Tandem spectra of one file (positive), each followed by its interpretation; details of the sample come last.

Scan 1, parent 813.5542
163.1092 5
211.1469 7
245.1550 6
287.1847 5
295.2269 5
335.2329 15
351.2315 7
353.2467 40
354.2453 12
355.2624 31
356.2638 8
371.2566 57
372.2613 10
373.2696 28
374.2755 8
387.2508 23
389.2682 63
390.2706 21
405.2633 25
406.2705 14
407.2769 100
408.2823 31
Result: Composition C48H77O10+; not identified further. Class: Steroids and steroid derivatives. tR 282 s.
Peak assignments: m/z 407.2769 C24H39O5+; m/z 406.2705 C24H38O5+•; m/z 405.2633 C24H37O5+; m/z 389.2682 C24H37O4+; m/z 387.2508 C24H35O4+; m/z 373.2696 C24H37O3+; m/z 371.2566 C24H35O3+; m/z 355.2624 C24H35O2+; m/z 353.2467 C24H33O2+; m/z 351.2315 C24H31O2+; m/z 295.2269 C18H31O3+; m/z 287.1847 C15H27O5+; m/z 211.1469 C16H19+

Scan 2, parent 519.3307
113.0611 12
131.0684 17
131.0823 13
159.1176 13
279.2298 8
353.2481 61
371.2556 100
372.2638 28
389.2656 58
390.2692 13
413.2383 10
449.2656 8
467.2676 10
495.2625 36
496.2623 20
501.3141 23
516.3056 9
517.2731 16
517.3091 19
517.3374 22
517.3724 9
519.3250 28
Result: Composition C30H47O7+; not identified further. Class: Steroids and steroid derivatives. tR 364 s.
Peak assignments: m/z 519.3250 C30H47O7+ precursor; m/z 449.2656 C29H37O4+ loss of CH10O3; m/z 389.2656 C24H37O4+; m/z 372.2638 C24H36O3+•; m/z 371.2556 C24H35O3+; m/z 353.2481 C24H33O2+; m/z 279.2298 C18H31O2+

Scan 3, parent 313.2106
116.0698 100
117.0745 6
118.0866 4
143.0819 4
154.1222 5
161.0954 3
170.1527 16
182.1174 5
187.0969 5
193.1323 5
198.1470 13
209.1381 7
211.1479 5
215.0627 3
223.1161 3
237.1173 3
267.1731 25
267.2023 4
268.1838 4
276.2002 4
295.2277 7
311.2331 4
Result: Likely formula C16H28N2O4 ([M+H]+, ion C16H29N2O4+). Class: Carboxylic acids and derivatives. tR 239 s.
Peak assignments: m/z 198.1470 C11H20NO2+; m/z 193.1323 C11H17N2O+; m/z 187.0969 C9H15O4+; m/z 182.1174 C10H16NO2+; m/z 170.1527 C10H20NO+; m/z 154.1222 C9H16NO+; m/z 116.0698 C5H10NO2+

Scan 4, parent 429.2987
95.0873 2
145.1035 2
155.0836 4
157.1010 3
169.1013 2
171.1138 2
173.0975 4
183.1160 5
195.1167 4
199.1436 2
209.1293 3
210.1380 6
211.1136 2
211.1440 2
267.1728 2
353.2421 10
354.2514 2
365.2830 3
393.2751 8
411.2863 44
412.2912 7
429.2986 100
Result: Composition C27H41O4+; not identified further. tR 432 s.
Peak assignments: m/z 429.2986 C27H41O4+ precursor; m/z 411.2863 C27H39O3+ loss of H2O; m/z 393.2751 C27H37O2+ loss of 2 H2O; m/z 365.2830 C26H37O+ loss of CH2O2 + H2O; m/z 267.1728 C19H23O+; m/z 210.1380 C16H18+•; m/z 195.1167 C15H15+; m/z 183.1160 C14H15+; m/z 169.1013 C13H13+; m/z 157.1010 C12H13+

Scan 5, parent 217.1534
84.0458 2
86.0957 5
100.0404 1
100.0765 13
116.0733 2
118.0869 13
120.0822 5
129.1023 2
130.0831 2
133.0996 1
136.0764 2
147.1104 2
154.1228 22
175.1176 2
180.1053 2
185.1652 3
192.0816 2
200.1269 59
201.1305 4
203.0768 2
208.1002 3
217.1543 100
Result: Likely formula C10H20N2O3 ([M+H]+, ion C10H21N2O3+). Class: Carboxylic acids and derivatives. tR 94 s.
Peak assignments: m/z 217.1543 C10H21N2O3+ precursor; m/z 200.1269 C10H18NO3+ loss of NH3; m/z 154.1228 C9H16NO+ loss of CH5NO2; m/z 118.0869 C5H12NO2+ loss of C5H9NO; m/z 100.0765 C5H10NO+; m/z 86.0957 C5H12N+
Ranked candidates for C10H20N2O3 [M+H]+: 2-(5-aminopentanoylamino)-3-methylbutanoic acid, CC(C)C(NC(=O)CCCCN)C(=O)O, p=34%; other, p=66%

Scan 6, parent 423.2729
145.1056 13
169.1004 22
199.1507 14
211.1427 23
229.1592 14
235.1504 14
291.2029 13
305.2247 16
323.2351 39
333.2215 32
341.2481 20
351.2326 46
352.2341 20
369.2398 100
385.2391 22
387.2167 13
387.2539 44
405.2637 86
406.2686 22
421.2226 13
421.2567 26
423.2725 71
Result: Likely formula C24H38O6 ([M+H]+, ion C24H39O6+). Class: Steroids and steroid derivatives. tR 235 s.
Peak assignments: m/z 423.2725 C24H39O6+ precursor; m/z 405.2637 C24H37O5+ loss of H2O; m/z 387.2539 C24H35O4+ loss of 2 H2O; m/z 369.2398 C24H33O3+ loss of 3 H2O; m/z 351.2326 C24H31O2+ loss of H8O4; m/z 341.2481 C23H33O2+ loss of CH6O4; m/z 333.2215 C24H29O+ loss of H10O5; m/z 323.2351 C23H31O+; m/z 305.2247 C23H29+; m/z 229.1592 C16H21O+; m/z 169.1004 C13H13+
Ranked candidates for C24H38O6 [M+H]+: CC(CCC(=O)O)C1CCC2C3C(O)CC4CC(O)CCC4(C)C3C(=O)C(O)C12C, p=20%; CC(CCC(=O)O)C1CCC2C3C(O)CC4CC(O)CCC4(C)C3(O)CC(=O)C12C, p=8%; CC(CCC(=O)O)C1CCC2C3C(=O)C(O)C4CC(O)CCC4(C)C3CC(O)C12C, p=7%; other, p=65%

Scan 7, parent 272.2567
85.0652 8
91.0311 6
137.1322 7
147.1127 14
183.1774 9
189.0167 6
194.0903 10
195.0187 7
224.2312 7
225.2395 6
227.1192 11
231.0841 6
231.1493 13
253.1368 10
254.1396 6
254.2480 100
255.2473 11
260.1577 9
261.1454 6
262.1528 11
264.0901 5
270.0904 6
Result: Composition C16H34NO2+; not identified further. tR 360 s.
Peak assignments: m/z 254.2480 C16H32NO+ loss of H2O; m/z 137.1322 C10H17+; m/z 85.0652 C5H9O+

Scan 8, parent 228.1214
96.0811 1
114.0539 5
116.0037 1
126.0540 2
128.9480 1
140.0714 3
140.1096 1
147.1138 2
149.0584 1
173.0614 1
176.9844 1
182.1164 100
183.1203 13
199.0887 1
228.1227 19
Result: Likely formula C11H17NO4 ([M+H]+, ion C11H18NO4+). Class: Carboxylic acids and derivatives. tR 192 s.
Peak assignments: m/z 228.1227 C11H18NO4+ precursor; m/z 182.1164 C10H16NO2+ loss of CH2O2; m/z 114.0539 C5H8NO2+
Ranked candidates for C11H17NO4 [M+H]+: 2-(2,6-dioxopiperidin-1-yl)-4-methylpentanoic acid, CC(C)CC(C(=O)O)N1C(=O)CCCC1=O, p=14%; 2-(2,6-dioxopiperidin-1-yl)-3-methylpentanoic acid, CCC(C)C(C(=O)O)N1C(=O)CCCC1=O, p=14%; 2-(2,6-dioxopiperidin-1-yl)hexanoic acid, CCCCC(C(=O)O)N1C(=O)CCCC1=O, p=8%; other, p=64%

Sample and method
Sample origin: Mus musculus
Acquired on: maXis
Preparation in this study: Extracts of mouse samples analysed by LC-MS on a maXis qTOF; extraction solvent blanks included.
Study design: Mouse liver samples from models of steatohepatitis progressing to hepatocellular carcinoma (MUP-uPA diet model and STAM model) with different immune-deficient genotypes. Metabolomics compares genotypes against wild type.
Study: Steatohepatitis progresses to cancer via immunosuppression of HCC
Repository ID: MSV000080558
